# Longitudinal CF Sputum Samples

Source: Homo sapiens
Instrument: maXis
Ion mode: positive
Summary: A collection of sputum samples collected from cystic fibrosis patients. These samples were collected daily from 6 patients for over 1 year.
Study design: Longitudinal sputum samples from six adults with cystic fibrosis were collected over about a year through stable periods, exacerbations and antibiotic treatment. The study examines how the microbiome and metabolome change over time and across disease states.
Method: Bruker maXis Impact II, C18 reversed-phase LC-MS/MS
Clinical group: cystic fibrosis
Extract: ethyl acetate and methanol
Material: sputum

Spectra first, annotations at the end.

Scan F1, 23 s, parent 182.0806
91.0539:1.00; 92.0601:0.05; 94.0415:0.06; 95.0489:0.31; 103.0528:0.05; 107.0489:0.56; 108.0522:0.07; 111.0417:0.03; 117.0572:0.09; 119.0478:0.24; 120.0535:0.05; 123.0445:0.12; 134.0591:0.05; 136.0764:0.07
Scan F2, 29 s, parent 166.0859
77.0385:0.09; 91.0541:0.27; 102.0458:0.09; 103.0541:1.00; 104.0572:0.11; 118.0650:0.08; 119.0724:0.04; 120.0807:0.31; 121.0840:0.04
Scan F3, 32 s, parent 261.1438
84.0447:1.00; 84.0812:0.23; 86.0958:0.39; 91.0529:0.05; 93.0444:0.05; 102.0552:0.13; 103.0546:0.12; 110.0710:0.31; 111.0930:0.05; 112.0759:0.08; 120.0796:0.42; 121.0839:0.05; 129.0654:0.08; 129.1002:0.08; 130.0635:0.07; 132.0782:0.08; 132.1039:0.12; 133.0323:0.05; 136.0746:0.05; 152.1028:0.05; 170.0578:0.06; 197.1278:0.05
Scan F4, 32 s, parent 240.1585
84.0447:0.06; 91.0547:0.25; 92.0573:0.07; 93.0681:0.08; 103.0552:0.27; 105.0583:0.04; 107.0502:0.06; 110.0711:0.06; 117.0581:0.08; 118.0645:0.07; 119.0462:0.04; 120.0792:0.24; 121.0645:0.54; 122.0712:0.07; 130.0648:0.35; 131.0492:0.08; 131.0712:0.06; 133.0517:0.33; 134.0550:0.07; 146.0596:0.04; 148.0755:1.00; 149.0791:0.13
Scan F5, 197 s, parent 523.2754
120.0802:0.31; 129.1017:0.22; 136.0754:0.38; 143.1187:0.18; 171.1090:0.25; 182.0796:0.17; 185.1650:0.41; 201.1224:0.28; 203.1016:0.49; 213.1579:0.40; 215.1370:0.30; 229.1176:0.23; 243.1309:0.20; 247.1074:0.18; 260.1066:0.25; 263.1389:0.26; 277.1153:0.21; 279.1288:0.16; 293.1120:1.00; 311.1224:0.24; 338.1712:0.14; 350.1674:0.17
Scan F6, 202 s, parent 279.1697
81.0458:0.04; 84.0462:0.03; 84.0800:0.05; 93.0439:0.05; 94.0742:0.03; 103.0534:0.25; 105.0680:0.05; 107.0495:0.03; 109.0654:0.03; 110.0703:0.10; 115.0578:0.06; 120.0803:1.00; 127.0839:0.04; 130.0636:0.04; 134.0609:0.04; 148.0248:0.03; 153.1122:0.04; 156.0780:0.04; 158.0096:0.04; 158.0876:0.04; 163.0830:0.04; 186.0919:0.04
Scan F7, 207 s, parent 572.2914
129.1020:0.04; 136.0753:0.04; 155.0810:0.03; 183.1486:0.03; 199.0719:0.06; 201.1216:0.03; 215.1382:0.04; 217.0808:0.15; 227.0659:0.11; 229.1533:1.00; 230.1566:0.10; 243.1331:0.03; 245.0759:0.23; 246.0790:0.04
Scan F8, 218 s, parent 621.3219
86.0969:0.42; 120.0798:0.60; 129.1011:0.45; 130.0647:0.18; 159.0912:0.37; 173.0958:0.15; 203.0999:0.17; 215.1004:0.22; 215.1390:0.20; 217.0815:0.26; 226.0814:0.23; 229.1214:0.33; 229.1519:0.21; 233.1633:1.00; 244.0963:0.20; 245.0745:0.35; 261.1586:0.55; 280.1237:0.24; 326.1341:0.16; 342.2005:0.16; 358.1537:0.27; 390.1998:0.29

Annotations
F1 (182.0806): Ion formula C9H12NO3+; adduct and structure open. Likely class: Carboxylic acids and derivatives.
Peak assignments: 134.0591 C8H8NO+ (loss of CH4O2); 123.0445 C7H7O2+ (loss of C2H5NO); 107.0489 C7H7O+ (loss of C2H5NO2); 95.0489 C6H7O+ (loss of C3H5NO2); 91.0539 C7H7+ (loss of C2H5NO3)
F2 (166.0859): Tentative: Phenylalanine (C9H11NO2, [M+H]+), NC(Cc1ccccc1)C(=O)O, or a close isomer. (Organic acids and derivatives > Carboxylic acids and derivatives).
Peak assignments: 120.0807 C8H10N+ (loss of CH2O2); 118.0650 C8H8N+ (loss of CH4O2); 103.0541 C8H7+ (loss of CH5NO2); 91.0541 C7H7+ (loss of C2H5NO2); 77.0385 C6H5+ (loss of C3H7NO2)
F3 (261.1438): Likely formula C11H20N2O5 ([M+H]+, ion C11H21N2O5+). Likely class: Carboxylic acids and derivatives. (p = 0.98).
Peak assignments: 197.1278 C10H17N2O2+ (loss of CH2O2 + H2O); 136.0746 C8H10NO+; 129.0654 C5H9N2O2+; 120.0796 C8H10N+; 103.0546 C8H7+; 102.0552 C4H8NO2+; 93.0444 C5H5N2+; 86.0958 C5H12N+; 84.0812 C5H10N+; 84.0447 C4H6NO+
Chance of each structure for C11H20N2O5 [M+H]+: Glu-Leu, CC(C)CC(NC(=O)C(N)CCC(=O)O)C(=O)O 6%; glutamylisoleucine, CCC(C)C(NC(=O)C(N)CCC(=O)O)C(=O)O 4%; other 90%
F4 (240.1585): Level 2: Salbutamol | C13H21NO3 | [M+H]+ | CC(C)(C)NCC(O)c1ccc(O)c(CO)c1 Stereochemistry is not determined. Class: Benzenoids / Benzene and substituted derivatives.
Peak assignments: 131.0492 C9H7O+; 130.0648 C9H8N+; 121.0645 C8H9O+; 118.0645 C8H8N+; 91.0547 C7H7+ benzyl/tropylium
F5 (523.2754): Likely formula C25H38N4O8 ([M+H]+, ion C25H39N4O8+). Likely class: Polypeptides.
Peak assignments: 311.1224 C14H19N2O6+; 293.1120 C14H17N2O5+; 279.1288 C9H19N4O6+; 263.1389 C14H19N2O3+; 260.1066 C18H14NO+; 247.1074 C13H15N2O3+; 229.1176 C10H17N2O4+; 203.1016 C8H15N2O4+; 201.1224 C9H17N2O3+; 185.1650 C10H21N2O+; 182.0796 C7H10N4O2+•; 136.0754 C8H10NO+; 129.1017 C6H13N2O+; 120.0802 C8H10N+
F6 (279.1697): Likely formula C15H22N2O3 ([M+H]+, ion C15H23N2O3+). Likely class: Carboxylic acids and derivatives. (p = 0.97).
Peak assignments: 120.0803 C8H10N+; 103.0534 C8H7+; 93.0439 C5H5N2+; 84.0800 C5H10N+
Chance of each structure for C15H22N2O3 [M+H]+: H-Phe-Leu-OH, CC(C)CC(NC(=O)C(N)Cc1ccccc1)C(=O)O 15%; other 85%
F7 (572.2914): Ion formula C25H42N5O10+; adduct and structure open. (p = 0.99).
Peak assignments: 245.0759 C9H13N2O6+; 229.1533 C11H21N2O3+; 227.0659 C9H11N2O5+; 217.0808 C8H13N2O5+; 215.1382 C10H19N2O3+
F8 (621.3219): Likely formula C29H44N6O9 ([M+H]+, ion C29H45N6O9+). (p = 0.94).
Peak assignments: 326.1341 C14H20N3O6+; 261.1586 C15H21N2O2+; 244.0963 C14H14NO3+; 229.1214 C15H17O2+; 226.0814 C9H12N3O4+; 217.0815 C8H13N2O5+; 215.1390 C10H19N2O3+; 215.1004 C7H13N5O3+•; 173.0958 C12H13O+; 159.0912 C10H11N2+; 130.0647 C9H8N+; 129.1011 C6H13N2O+; 120.0798 C8H10N+; 86.0969 C5H12N+
